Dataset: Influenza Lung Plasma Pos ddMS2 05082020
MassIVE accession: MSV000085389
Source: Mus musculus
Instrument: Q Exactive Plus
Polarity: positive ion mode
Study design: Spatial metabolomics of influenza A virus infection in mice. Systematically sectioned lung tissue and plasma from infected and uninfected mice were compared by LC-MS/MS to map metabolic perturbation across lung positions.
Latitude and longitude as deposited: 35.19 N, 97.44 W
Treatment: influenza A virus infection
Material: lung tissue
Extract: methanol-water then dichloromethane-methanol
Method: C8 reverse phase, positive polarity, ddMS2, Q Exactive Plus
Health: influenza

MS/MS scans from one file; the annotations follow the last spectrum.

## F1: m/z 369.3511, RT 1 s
67.0550[19] (C5H7+)
69.0707[19] (C5H9+)
81.0706[43] (C6H9+)
83.0862[20] (C6H11+)
93.0706[22] (C7H9+)
95.0862[44] (C7H11+)
105.0705[21] (C8H9+)
107.0861[18] (C8H11+)
109.1017[35] (C8H13+)
133.1017[17] (C10H13+)
135.1172[30] (C10H15+)
147.1172[52] (C11H15+)
161.1328[37] (C12H17+)
369.3521[100] (C27H45+ (precursor))
## F2: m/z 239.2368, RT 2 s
55.0551[24] (C4H7+ (C12H24O lost))
57.0344[9] (C3H5O+ (C13H26 lost))
57.0707[100] (C4H9+ (C12H22O lost))
67.0550[67] (C5H7+ (C11H24O lost))
69.0706[35] (C5H9+ (C11H22O lost))
71.0863[61] (C5H11+ (C11H20O lost))
79.0551[9] (C6H7+ (C10H24O lost))
81.0706[78] (C6H9+ (C10H22O lost))
83.0862[33] (C6H11+ (C10H20O lost))
85.1018[30] (C6H13+ (C10H18O lost))
95.0862[92] (C7H11+ (C9H20O lost))
97.1019[17] (C7H13+ (C9H18O lost))
109.1017[36] (C8H13+ (C8H18O lost))
123.1173[11] (C9H15+ (C7H16O lost))
## F3: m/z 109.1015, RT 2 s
53.0395[4]
55.0551[7] (C4H7+ (C4H6 lost))
65.0394[3]
67.0550[100] (C5H7+ (C3H6 lost))
69.0707[4] (C5H9+ (C3H4 lost))
79.0550[10] (C6H7+ (C2H6 lost))
81.0342[11]
81.0706[33] (C6H9+ (C2H4 lost))
91.0549[2]
94.0420[1]
107.0861[3]
109.1017[53] (C8H13+ (precursor))
## F4: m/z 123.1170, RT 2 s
53.0395[6] (C4H5+ (C5H10 lost))
55.0551[6] (C4H7+ (C5H8 lost))
57.0707[3]
67.0550[38] (C5H7+ (C4H8 lost))
79.0550[25] (C6H7+ (C3H8 lost))
80.0502[14]
81.0706[100] (C6H9+ (C3H6 lost))
82.0532[3]
93.0707[2]
95.0498[56]
95.0861[11] (C7H11+ (C2H4 lost))
96.0451[6]
105.0453[2]
123.1172[17] (C9H15+ (precursor))
## F5: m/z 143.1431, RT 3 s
55.0551[67] (C4H7+ (C5H12O lost))
57.0707[12] (C4H9+ (C5H10O lost))
59.0502[8] (C3H7O+ (C6H12 lost))
69.0343[13]
69.0707[100] (C5H9+ (C4H10O lost))
72.0817[14]
73.0290[26]
81.0706[12] (C6H9+ (C3H10O lost))
83.0498[26]
83.0860[26] (C6H11+ (C3H8O lost))
87.0685[10]
102.0920[35]
125.0234[8]
128.0623[17]
## F6: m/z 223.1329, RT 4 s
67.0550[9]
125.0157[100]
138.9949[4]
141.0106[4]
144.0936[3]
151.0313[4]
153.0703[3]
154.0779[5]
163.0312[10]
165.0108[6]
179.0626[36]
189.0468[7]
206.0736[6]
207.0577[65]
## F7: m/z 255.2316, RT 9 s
55.0551[65] (C4H7+)
57.0708[65] (C4H9+ (C12H22O2 lost))
69.0707[100] (C5H9+ (C11H22O2 lost))
71.0863[42] (C5H11+ (C11H20O2 lost))
81.0706[39] (C6H9+ (C10H22O2 lost))
83.0863[76] (C6H11+ (C10H20O2 lost))
93.0706[27] (C7H9+ (C9H22O2 lost))
95.0862[34] (C7H11+ (C9H20O2 lost))
97.1018[60] (C7H13+ (C9H18O2 lost))
107.0862[24] (C8H11+ (C8H20O2 lost))
121.1017[25] (C9H13+ (C7H18O2 lost))
135.1173[24] (C10H15+ (C6H16O2 lost))
219.2114[33] (C16H27+ (2 H2O lost))
237.2217[24] (C16H29O+ (H2O lost))
## F8: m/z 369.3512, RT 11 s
67.0550[19] (C5H7+)
69.0706[18] (C5H9+)
81.0706[40] (C6H9+)
83.0862[18] (C6H11+)
93.0705[19] (C7H9+)
95.0861[42] (C7H11+)
105.0705[21] (C8H9+)
107.0860[17] (C8H11+)
109.1017[34] (C8H13+)
119.0860[17] (C9H11+)
135.1171[27] (C10H15+)
147.1172[49] (C11H15+)
161.1328[34] (C12H17+)
369.3519[100] (C27H45+ (precursor))
## F9: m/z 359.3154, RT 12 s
55.0551[16] (C4H7+)
57.0708[100] (C4H9+)
67.0550[32] (C5H7+)
69.0707[26] (C5H9+)
71.0863[73] (C5H11+)
81.0706[44] (C6H9+)
83.0863[25] (C6H11+)
85.1019[37] (C6H13+)
95.0862[59] (C7H11+)
97.1018[31] (C7H13+)
109.1017[31] (C8H13+)
123.1174[15] (C9H15+)
267.2687[25] (C18H35O+ (C3H8O3 lost))
341.3055[94] (C21H41O3+ (H2O lost))
## F10: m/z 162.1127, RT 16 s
56.0504[1]
57.0343[1]
58.0662[1]
60.0816[27] (C3H10N+ (C4H6O3 lost))
84.0451[7] (C4H6NO+ (C3H10O2 lost))
85.0291[12] (C4H5O2+ (C3H11NO lost))
98.0608[1]
102.0920[11] (C5H12NO+ (C2H4O2 lost))
103.0396[34] (C4H7O3+ (C3H9N lost))
116.0711[4] (C5H10NO2+ (C2H6O lost))
130.0502[2]
162.1128[100] (C7H16NO3+ (precursor))
## F11: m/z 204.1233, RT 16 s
57.0343[1]
60.0816[13] (C3H10N+ (C6H8O4 lost))
85.0291[100] (C4H5O2+ (C5H13NO2 lost))
113.1160[1]
130.1426[1]
144.1022[3]
145.0499[10] (C6H9O4+ (C3H9N lost))
204.1236[34] (C9H18NO4+ (precursor))
## F12: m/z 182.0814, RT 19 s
91.0549[22] (C7H7+ (C2H5NO3 lost))
95.0498[9] (C6H7O+ (C3H5NO2 lost))
103.0548[1]
107.0497[1]
109.0651[1]
119.0497[31] (C8H7O+ (CH5NO2 lost))
121.0652[2]
123.0445[44] (C7H7O2+ (C2H5NO lost))
136.0761[100] (C8H10NO+ (CH2O2 lost))
147.0445[18] (C9H7O2+ (H2O + NH3 lost))
159.0135[3]
165.0551[39] (C9H9O3+ (NH3 lost))
182.0816[6] (C9H12NO3+ (precursor))
## F13: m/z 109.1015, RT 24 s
53.0395[23] (C4H5+ (C4H8 lost))
55.0552[7] (C4H7+ (C4H6 lost))
65.0394[5] (C5H5+ (C3H8 lost))
67.0550[100] (C5H7+ (C3H6 lost))
69.0707[5] (C5H9+ (C3H4 lost))
79.0550[19] (C6H7+ (C2H6 lost))
81.0342[45]
81.0706[40] (C6H9+ (C2H4 lost))
90.9043[2]
91.0548[2]
94.0420[4]
95.0498[1]
107.0861[3]
109.1017[59] (C8H13+ (precursor))
## F14: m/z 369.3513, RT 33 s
67.0550[20] (C5H7+)
69.0707[19] (C5H9+)
81.0706[39] (C6H9+)
83.0862[15] (C6H11+)
93.0705[18] (C7H9+)
95.0862[40] (C7H11+)
105.0705[22] (C8H9+)
107.0861[16] (C8H11+)
109.1017[35] (C8H13+)
119.0860[15] (C9H11+)
135.1172[26] (C10H15+)
147.1172[45] (C11H15+)
161.1328[35] (C12H17+)
369.3521[100] (C27H45+ (precursor))
## F15: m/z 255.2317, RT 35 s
55.0551[77] (C4H7+)
57.0707[85] (C4H9+ (C12H22O2 lost))
67.0551[42] (C5H7+ (C11H24O2 lost))
69.0707[100] (C5H9+ (C11H22O2 lost))
71.0863[52] (C5H11+ (C11H20O2 lost))
81.0706[74] (C6H9+ (C10H22O2 lost))
83.0862[77] (C6H11+ (C10H20O2 lost))
95.0861[56] (C7H11+ (C9H20O2 lost))
97.1018[49] (C7H13+ (C9H18O2 lost))
107.0862[36] (C8H11+ (C8H20O2 lost))
121.1018[38] (C9H13+ (C7H18O2 lost))
219.2114[54] (C16H27+ (2 H2O lost))
237.2222[37] (C16H29O+ (H2O lost))
255.2320[36] (C16H31O2+ (precursor))
## F16: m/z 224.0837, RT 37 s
67.0550[9] (C5H7+ (C7H8ClNO lost))
125.0156[100] (C7H6Cl+ (C5H9NO lost))
151.0314[5] (C9H8Cl+ (C3H7NO lost))
154.9421[5]
155.9750[12]
163.0313[10] (C10H8Cl+ (C2H7NO lost))
165.0105[5] (C9H6ClO+ (C3H9N lost))
172.9527[14]
177.9568[7]
179.0625[38] (C11H12Cl+ (CH3NO lost))
189.0470[6] (C12H10Cl+ (H2O + NH3 lost))
200.9728[11]
207.0575[71] (C12H12ClO+ (NH3 lost))
224.0840[25] (C12H15ClNO+ (precursor))
## F17: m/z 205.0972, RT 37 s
55.9352[5]
93.0705[3]
117.0703[4]
118.0656[29] (C8H8N+ (piece *c1c[nH]c2ccccc12))
128.9514[5]
132.0811[8] (C9H10N+ (piece *Cc1c[nH]c2ccccc12))
142.0657[4] (C10H8N+ (CH5NO2 lost))
143.0733[5]
144.0811[18] (C10H10N+ (CH3NO2 lost))
146.0604[84] (C9H8NO+ (C2H5NO lost))
159.0922[10] (C10H11N2+ tryptophan immonium)
170.0603[8] (C11H8NO+ (H2O + NH3 lost))
176.9725[6]
188.0711[100] (C11H10NO2+ (NH3 lost))
## F18: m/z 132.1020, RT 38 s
69.0707[4]
72.0815[2]
86.0971[100] (C5H12N+ (CH2O2 lost))
87.0558[3]
90.0556[62] (C3H8NO2+ (C3H6 lost))
90.9039[22]
97.0083[1]
99.0039[7]
108.9143[2]
114.0662[2]
122.0197[13]
132.1024[2] (C6H14NO2+ (precursor))
## F19: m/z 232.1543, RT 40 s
60.0817[9] (C3H10N+ (C8H12O4 lost))
85.0291[100] (C4H5O2+ (C7H17NO2 lost))
107.0499[3]
144.1022[2]
170.9148[4]
173.0811[11] (C8H13O4+ (C3H9N lost))
178.9494[8]
188.9252[7]
190.9482[2]
193.9312[4]
208.8885[7]
208.9594[16]
211.9411[2]
232.1547[36] (C11H22NO4+ (precursor))
## F20: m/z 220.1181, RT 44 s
67.0549[7] (C5H7+ (C4H11NO5 lost))
72.0452[8] (C3H6NO+ (C6H12O4 lost))
85.0655[11] (C5H9O+ (C4H9NO4 lost))
90.0556[100] (C3H8NO2+ (C6H10O3 lost))
98.0243[13] (C4H4NO2+ (C5H14O3 lost))
103.0761[7] (C5H11O2+ (piece *C(O)C(C)(C)CO))
116.0348[18] (C4H6NO3+ (piece *C(=O)NCCC(=O)O))
124.0761[18] (C7H10NO+ (C2H8O4 lost))
142.0866[8] (C7H12NO2+ (C2H6O3 lost))
172.9532[8]
184.0974[21] (C9H14NO3+ (2 H2O lost))
196.9319[22]
202.1080[37] (C9H16NO4+ (H2O lost))
220.1182[54] (C9H18NO5+ (precursor))

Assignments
F1 (369.3511): The ion is C27H45+. Likely class: Steroids and steroid derivatives. Estimated probability 1.00.
F2 (239.2368): The ion is C16H31O+. Likely class: Fatty Acyls. Estimated probability 1.00.
F3 (109.1015): The ion is C8H13+.
F4 (123.1170): The ion is C9H15+. Estimated probability 0.98.
F5 (143.1431): C9H19O+; most likely C9H18O as [M+H]+. No structure assigned.
F6 (223.1329): Unassigned.
F7 (255.2316): The ion is C16H31O2+. Estimated probability 1.00.
F8 (369.3512): The ion is C27H45+. Likely class: Steroids and steroid derivatives.
F9 (359.3154): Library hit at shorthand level: MG 18:0 | C21H42O4 | [M+H]+.
F10 (162.1127): The ion is C7H16NO3+. Likely class: Organonitrogen compounds.
F11 (204.1233): The ion is C9H18NO4+. Estimated probability 1.00.
F12 (182.0814): The ion is C9H12NO3+. Likely class: Carboxylic acids and derivatives. Estimated probability 1.00.
F13 (109.1015): The ion is C8H13+.
F14 (369.3513): The ion is C27H45+. Likely class: Steroids and steroid derivatives.
F15 (255.2317): The ion is C16H31O2+. Likely class: Fatty Acyls. Estimated probability 1.00.
F16 (224.0837): The ion is C12H15ClNO+. Likely class: Benzene and substituted derivatives.
F17 (205.0972): [M+H]+ of Tryptophan (C11H12N2O2); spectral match. NC(Cc1c[nH]c2ccccc12)C(=O)O
F18 (132.1020): C6H14NO2+; most likely C6H13NO2 as [M+H]+. No structure assigned. Likely class: Carboxylic acids and derivatives. Estimated probability 0.97.
Possible structures for C6H13NO2 [M+H]+ (probability): Leucine, CC(C)CC(N)C(=O)O (0.12) | Isoleucine, CCC(C)C(N)C(=O)O (0.12) | Norleucine, CCCCC(N)C(=O)O (0.03) | none of these (0.73)
F19 (232.1543): Fragments are those of a acylcarnitine. Mass fits CAR 4:0, C11H21NO4, as [M+H]+. The spectrum gives chain length, not branching or attachment site.
F20 (220.1181): Neutral formula C9H17NO5 ([M+H]+); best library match pantothenic acid, SMILES CC(C)(CO)C(O)C(=O)NCCC(=O)O.
